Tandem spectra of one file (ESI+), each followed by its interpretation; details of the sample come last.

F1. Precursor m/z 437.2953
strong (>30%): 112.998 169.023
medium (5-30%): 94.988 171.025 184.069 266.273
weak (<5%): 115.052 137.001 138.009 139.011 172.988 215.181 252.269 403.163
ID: No confident match or formula. It comes off at 8.3 min.

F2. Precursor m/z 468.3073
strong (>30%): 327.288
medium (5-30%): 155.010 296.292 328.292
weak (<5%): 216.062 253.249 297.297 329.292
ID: Fragments are those of a lysophosphatidylethanolamine. Mass fits LPE 17:0, C22H46NO7P, as [M+H]+. It comes off at 6.3 min.

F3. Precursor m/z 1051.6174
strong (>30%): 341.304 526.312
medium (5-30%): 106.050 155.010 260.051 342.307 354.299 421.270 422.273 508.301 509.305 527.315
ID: Composition C48H97N2O18P2+; not identified further. It comes off at 6.5 min.

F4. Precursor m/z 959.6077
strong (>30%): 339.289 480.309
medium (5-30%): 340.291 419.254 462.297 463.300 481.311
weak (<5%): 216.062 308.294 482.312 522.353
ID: Composition C46H93N2O14P2+; not identified further. Class: Glycerophospholipids. It comes off at 6.1 min.

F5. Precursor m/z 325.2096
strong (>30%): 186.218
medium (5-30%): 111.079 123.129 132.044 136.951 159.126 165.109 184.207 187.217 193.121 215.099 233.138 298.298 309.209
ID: No confident match or formula. It comes off at 8.0 min.

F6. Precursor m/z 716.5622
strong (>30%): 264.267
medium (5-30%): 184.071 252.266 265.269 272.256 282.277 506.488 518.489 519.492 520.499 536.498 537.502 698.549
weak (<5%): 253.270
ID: C40H78NO9+; most likely C40H77NO9 as [M+H]+. No structure assigned. It comes off at 11.1 min.

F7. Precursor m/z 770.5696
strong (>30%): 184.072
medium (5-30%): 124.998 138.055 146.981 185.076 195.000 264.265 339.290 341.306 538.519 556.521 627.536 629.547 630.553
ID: Composition C43H81NO8P+; not identified further. It comes off at 9.0 min.

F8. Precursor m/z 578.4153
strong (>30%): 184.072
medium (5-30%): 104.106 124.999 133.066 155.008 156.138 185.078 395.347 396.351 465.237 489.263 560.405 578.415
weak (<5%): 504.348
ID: LPC 22:1, C30H60NO7P, [M+H]+; lysophosphatidylcholine by its class-specific fragments. It comes off at 7.9 min.

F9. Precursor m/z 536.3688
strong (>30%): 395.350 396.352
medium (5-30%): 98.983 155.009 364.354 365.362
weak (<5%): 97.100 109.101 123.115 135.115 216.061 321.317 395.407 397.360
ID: lysophosphatidylethanolamine; LPE 22:1; C27H54NO7P; [M+H]+. It comes off at 7.8 min.

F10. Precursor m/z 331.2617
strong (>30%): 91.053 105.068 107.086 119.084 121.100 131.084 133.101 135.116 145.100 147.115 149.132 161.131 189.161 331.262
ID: Composition C22H35O2+; not identified further. It comes off at 8.8 min.

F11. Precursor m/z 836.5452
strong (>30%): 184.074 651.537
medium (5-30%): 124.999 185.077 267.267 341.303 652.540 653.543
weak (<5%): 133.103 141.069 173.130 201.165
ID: Fragments are those of a phosphatidylserine. Mass fits PS 40:6, C46H78NO10P, as [M+H]+. It comes off at 12.6 min.

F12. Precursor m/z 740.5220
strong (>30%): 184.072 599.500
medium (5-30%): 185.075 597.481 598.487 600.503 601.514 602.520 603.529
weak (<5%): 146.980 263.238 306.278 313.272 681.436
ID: Composition C41H75NO8P+; not identified further. It comes off at 11.7 min.

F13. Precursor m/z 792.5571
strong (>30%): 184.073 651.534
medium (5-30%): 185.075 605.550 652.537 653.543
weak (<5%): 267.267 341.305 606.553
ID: Composition C45H79NO8P+; not identified further. It comes off at 12.6 min.

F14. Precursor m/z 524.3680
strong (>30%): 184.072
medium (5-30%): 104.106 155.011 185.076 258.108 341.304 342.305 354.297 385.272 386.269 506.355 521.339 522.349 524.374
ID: lysophosphatidylcholine; LPC 18:0; C26H54NO7P; [M+H]+. It comes off at 7.4 min.

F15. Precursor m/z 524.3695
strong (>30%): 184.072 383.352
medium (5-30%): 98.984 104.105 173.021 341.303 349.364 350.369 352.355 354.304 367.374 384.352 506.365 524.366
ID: Composition C26H55NO7P+; not identified further. Class: Glycerophospholipids. It comes off at 8.1 min.

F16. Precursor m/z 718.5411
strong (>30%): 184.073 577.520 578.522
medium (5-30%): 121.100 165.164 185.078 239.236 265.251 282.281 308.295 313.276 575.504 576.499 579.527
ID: Composition C39H77NO8P+; not identified further. It comes off at 12.7 min.

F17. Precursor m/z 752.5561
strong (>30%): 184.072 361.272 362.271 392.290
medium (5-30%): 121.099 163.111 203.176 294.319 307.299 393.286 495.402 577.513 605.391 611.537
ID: Composition C43H79NO7P+; not identified further. It comes off at 7.8 min.

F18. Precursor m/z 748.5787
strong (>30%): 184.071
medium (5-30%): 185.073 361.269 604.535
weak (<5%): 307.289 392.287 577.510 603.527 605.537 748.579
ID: Fragments are those of a phosphatidylcholine. Mass fits PC 33:0, C41H82NO8P, as [M+H]+. It comes off at 10.5 min.

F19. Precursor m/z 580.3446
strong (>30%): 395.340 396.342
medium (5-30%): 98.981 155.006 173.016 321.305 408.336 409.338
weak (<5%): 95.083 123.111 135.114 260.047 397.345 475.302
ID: Unassigned. It comes off at 7.7 min.

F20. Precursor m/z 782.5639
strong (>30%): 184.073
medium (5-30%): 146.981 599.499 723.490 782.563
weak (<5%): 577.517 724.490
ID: Composition C42H82NNaO8P+; not identified further. It comes off at 7.9 min.

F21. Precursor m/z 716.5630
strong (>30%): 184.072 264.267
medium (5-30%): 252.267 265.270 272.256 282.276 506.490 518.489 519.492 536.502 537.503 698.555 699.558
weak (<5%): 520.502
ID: Unknown. It comes off at 11.1 min.

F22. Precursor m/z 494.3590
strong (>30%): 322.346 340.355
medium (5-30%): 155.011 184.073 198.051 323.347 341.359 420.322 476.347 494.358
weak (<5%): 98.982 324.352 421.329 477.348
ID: Level 3: C25H52NO6P | [M+H]+ | LPE O-20:1 or isomer. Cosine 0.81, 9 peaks. It comes off at 7.9 min.

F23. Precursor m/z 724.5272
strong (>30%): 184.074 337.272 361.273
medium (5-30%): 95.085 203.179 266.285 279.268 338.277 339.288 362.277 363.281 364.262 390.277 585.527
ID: Composition C41H75NO7P+; not identified further. It comes off at 12.6 min.

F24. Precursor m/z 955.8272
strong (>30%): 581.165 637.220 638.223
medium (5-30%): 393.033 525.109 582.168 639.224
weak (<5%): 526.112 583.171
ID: Unknown. It comes off at 9.7 min.

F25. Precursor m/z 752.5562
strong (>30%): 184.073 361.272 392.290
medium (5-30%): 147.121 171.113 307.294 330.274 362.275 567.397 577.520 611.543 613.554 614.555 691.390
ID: Composition C43H79NO7P+; not identified further. It comes off at 8.8 min.

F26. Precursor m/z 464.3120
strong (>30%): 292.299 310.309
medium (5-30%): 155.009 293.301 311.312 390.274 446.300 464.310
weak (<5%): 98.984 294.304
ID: C23H46NO6P, seen as [M+H]+: LPE O-18:2. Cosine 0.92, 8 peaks. It comes off at 6.3 min.

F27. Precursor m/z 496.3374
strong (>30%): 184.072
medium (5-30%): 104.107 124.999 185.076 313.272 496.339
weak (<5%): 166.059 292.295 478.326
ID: lysophosphatidylcholine; LPC 16:0; C24H50NO7P; [M+H]+. It comes off at 6.3 min.

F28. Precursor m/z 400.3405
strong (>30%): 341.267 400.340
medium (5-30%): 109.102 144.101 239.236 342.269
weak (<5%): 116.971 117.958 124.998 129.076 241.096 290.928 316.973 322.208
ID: Composition C23H46NO4+; not identified further. It comes off at 6.7 min.

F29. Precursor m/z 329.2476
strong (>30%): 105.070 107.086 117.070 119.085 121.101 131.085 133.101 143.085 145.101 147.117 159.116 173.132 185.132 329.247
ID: Tentative: FA 22:6 (C22H32O2, [M+H]+). It comes off at 8.5 min.

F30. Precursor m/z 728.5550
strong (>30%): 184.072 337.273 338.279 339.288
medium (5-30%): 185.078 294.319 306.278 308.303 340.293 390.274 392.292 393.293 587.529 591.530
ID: Composition C41H79NO7P+; not identified further. Class: Glycerophospholipids. It comes off at 9.0 min.

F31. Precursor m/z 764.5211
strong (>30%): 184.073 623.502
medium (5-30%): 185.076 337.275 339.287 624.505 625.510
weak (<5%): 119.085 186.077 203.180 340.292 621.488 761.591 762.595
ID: Composition C43H75NO8P+; not identified further. It comes off at 11.6 min.

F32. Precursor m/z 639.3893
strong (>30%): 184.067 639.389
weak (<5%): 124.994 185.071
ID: Not annotated. It comes off at 6.8 min.

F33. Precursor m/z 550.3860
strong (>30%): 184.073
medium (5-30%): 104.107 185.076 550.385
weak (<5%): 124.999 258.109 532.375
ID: Level 3: LPC 20:1 | C28H56NO7P | [M+H]+. It comes off at 7.0 min.

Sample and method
Organism or sample type: Homo sapiens
Acquired on: maXis
Sample: material: gastrointestinal mucosal biopsy or stool; method: organic extract, maXis
Data set: Human dataset
